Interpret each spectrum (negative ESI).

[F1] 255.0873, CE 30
# Very strong [50-100%]
87.0089 [C3H3O3-] 123.0812 [C8H11O-] 255.0872 [C12H15O6- (precursor)]
ID: Ion formula C12H15O6-; adduct and structure open. (p = 0.98). tR 7.1 min.

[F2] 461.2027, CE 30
# Very strong [50-100%]
59.0139 [C2H3O2-]
# Strong [20-50%]
87.0090 [C3H3O3-] 97.0660 [C6H9O-] 99.0454 [C5H7O2-] 113.0606 [C6H9O2-]
# Medium [5-20%]
284.1377 365.8795
ID: Ion formula C21H33O11-; adduct and structure open. (p = 0.99). tR 7.1 min.

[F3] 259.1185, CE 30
# Very strong [50-100%]
59.0138 [C2H3O2-] 87.0087 [C3H3O3-] 259.1187 [C12H19O6- (precursor)]
# Strong [20-50%]
99.0459 [C5H7O2-] 143.0713 [C7H11O3-]
# Medium [5-20%]
57.0295 73.0296 [C3H5O2-] 113.0607 [C6H9O2-] 127.0407 [C6H7O3-] 179.2021
ID: Ion formula C12H19O6-; adduct and structure open. (p = 1.00). tR 7.1 min.

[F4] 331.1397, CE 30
# Very strong [50-100%]
59.0138 [C2H3O2-]
# Strong [20-50%]
271.1203
# Medium [5-20%]
87.0088 [C3H3O3-] 91.8747 102.9608
ID: Ion formula C15H23O8-; adduct and structure open. (p = 0.99). tR 7.1 min.

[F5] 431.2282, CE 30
# Very strong [50-100%]
59.0138 [C2H3O2-]
# Strong [20-50%]
73.0291 [C3H5O2-] 87.0086 [C3H3O3-] 97.0661 [C6H9O-] 166.8194
# Medium [5-20%]
143.0724
ID: Ion formula probably C21H35O9-. (p = 0.85). tR 7.1 min.

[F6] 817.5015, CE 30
# Very strong [50-100%]
301.2173 [C20H29O2-] 305.2479 [C20H33O2-] 817.5002 [C46H74O10P- (precursor)]
# Strong [20-50%]
152.9957 [C3H6O5P-] 280.0974
# Medium [5-20%]
131.9894 229.9329 232.8020
ID: Fragments are those of a phosphatidylglycerol (or its isomer BMP). Mass fits PG 20:3_20:5, C46H75O10P, as [M-H]-. tR 7.1 min.

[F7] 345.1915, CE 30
# Very strong [50-100%]
59.0139 [C2H3O2-]
# Strong [20-50%]
87.0088 [C3H3O3-] 113.0604 [C6H9O2-]
# Medium [5-20%]
97.0659 [C6H9O-]
ID: Ion formula C17H29O7-; adduct and structure open. (p = 0.97). tR 7.1 min.

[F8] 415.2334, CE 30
# Very strong [50-100%]
59.0138 [C2H3O2-]
# Strong [20-50%]
87.0088 [C3H3O3-]
# Medium [5-20%]
143.0723 [C7H11O3-] 257.1996
ID: Ion formula C21H35O8-; adduct and structure open. (p = 0.98). tR 7.1 min.

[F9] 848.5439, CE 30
# Very strong [50-100%]
265.2172 [C17H29O2-]
# Strong [20-50%]
301.2173 [C20H29O2-]
# Medium [5-20%]
168.0431 [C4H11NO4P-] 279.2322 [C18H31O2-] 287.2032 774.5079 [C44H73NO8P-]
# Weak [0-5%]
332.3160 526.2869 695.8475 775.5189
ID: Fragments are those of a phosphatidylcholine. Mass fits PC 17:2_20:5, C45H76NO8P, as [M+CH3COO]-. tR 7.1 min.

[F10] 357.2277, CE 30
# Very strong [50-100%]
59.0138 [C2H3O2-]
# Strong [20-50%]
87.0090 [C3H3O3-] 113.0606 [C6H9O2-] 338.8905 357.2304 [C19H33O6- (precursor)]
ID: Ion formula C19H33O6-; adduct and structure open. (p = 0.91). tR 7.1 min.

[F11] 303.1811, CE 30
# Very strong [50-100%]
59.0137 [C2H3O2-] 87.0089 [C3H3O3-]
# Strong [20-50%]
87.9183
# Medium [5-20%]
99.0455 [C5H7O2-]
ID: Ion formula C15H27O6-; adduct and structure open. (p = 0.97). tR 7.1 min.

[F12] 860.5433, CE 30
# Very strong [50-100%]
277.2172 [C18H29O2-] 301.2172 [C20H29O2-]
# Strong [20-50%]
786.5077 [C45H73NO8P-]
# Medium [5-20%]
168.0430 [C4H11NO4P-] 224.0693 [C7H15NO5P-] 257.2273 [C19H29-] 302.2207 502.2937 [C25H45NO7P-]
# Weak [0-5%]
278.2207 787.5119
ID: Fragments are those of a phosphatidylcholine. Mass fits PC 18:3_20:5, C46H76NO8P, as [M+CH3COO]-. tR 7.1 min.

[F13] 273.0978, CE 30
# Very strong [50-100%]
59.0138 [C2H3O2-] 213.0773 [C10H13O5-] 273.0986 [C12H17O7- (precursor)]
# Strong [20-50%]
87.0090 [C3H3O3-] 169.0865 [C9H13O3-] 255.1247
ID: Ion formula C12H17O7-; adduct and structure open. (p = 0.98). tR 7.1 min.

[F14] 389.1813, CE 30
# Very strong [50-100%]
59.0138 [C2H3O2-]
# Medium [5-20%]
87.0090 [C3H3O3-] 143.0722 [C7H11O3-] 197.8952 218.0278 348.6749
ID: Ion formula C18H29O9-; adduct and structure open. (p = 0.98). tR 7.1 min.

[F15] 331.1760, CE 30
# Very strong [50-100%]
59.0138 [C2H3O2-]
# Medium [5-20%]
50.0013 87.0088 [C3H3O3-] 97.9846 172.8804 271.1190 [C13H19O6-] 292.7907
ID: Ion formula C16H27O7-; adduct and structure open. (p = 0.98). tR 7.1 min.

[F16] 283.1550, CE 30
# Very strong [50-100%]
59.0137 [C2H3O2-] 81.0345 [C5H5O-] 83.0503 [C5H7O-] 201.0251
ID: Ion formula C15H23O5-; adduct and structure open. (p = 0.96). tR 7.1 min.

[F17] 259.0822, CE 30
# Very strong [50-100%]
87.0086 [C3H3O3-]
# Strong [20-50%]
59.0138 [C2H3O2-]
# Medium [5-20%]
111.0817 [C7H11O-] 127.0754 184.9243 190.8576 241.1429
ID: Ion formula C11H15O7-; adduct and structure open. (p = 0.99). tR 7.1 min.

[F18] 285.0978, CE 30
# Very strong [50-100%]
59.0139 [C2H3O2-] 87.0085 [C3H3O3-]
# Strong [20-50%]
121.0295 [C7H5O2-] 208.2408 218.7519
ID: Ion formula C13H17O7-; adduct and structure open. (p = 0.94). tR 7.1 min.

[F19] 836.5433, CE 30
# Very strong [50-100%]
277.2174 [C18H29O2-]
# Strong [20-50%]
251.2010 [C16H27O2-] 303.2329 [C20H31O2-] 762.5040
# Medium [5-20%]
168.0442 214.8291 279.2303 301.2171 [C20H29O2-] 513.9112
ID: Fragments are those of a phosphatidylcholine. Mass fits PC 36:6, C44H76NO8P, as [M+CH3COO]-. tR 7.1 min.

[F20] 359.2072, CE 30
# Very strong [50-100%]
59.0138 [C2H3O2-]
# Medium [5-20%]
87.0091 [C3H3O3-] 96.0113 200.9117
ID: Ion formula C18H31O7-; adduct and structure open. (p = 0.97). tR 7.1 min.

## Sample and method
Sample origin: Caenorhabditis elegans
MS platform: Thermo Orbitrap ID-X Tribrid
This injection: time: day 1 adult; material: whole worms (day 1 adults); genotype: osm-8(dr170) mutant; method: negative mode lipidomics, C18; medium: NGM plates with OP50, 51 mM NaCl; sample source: C.Elegans tissue
Data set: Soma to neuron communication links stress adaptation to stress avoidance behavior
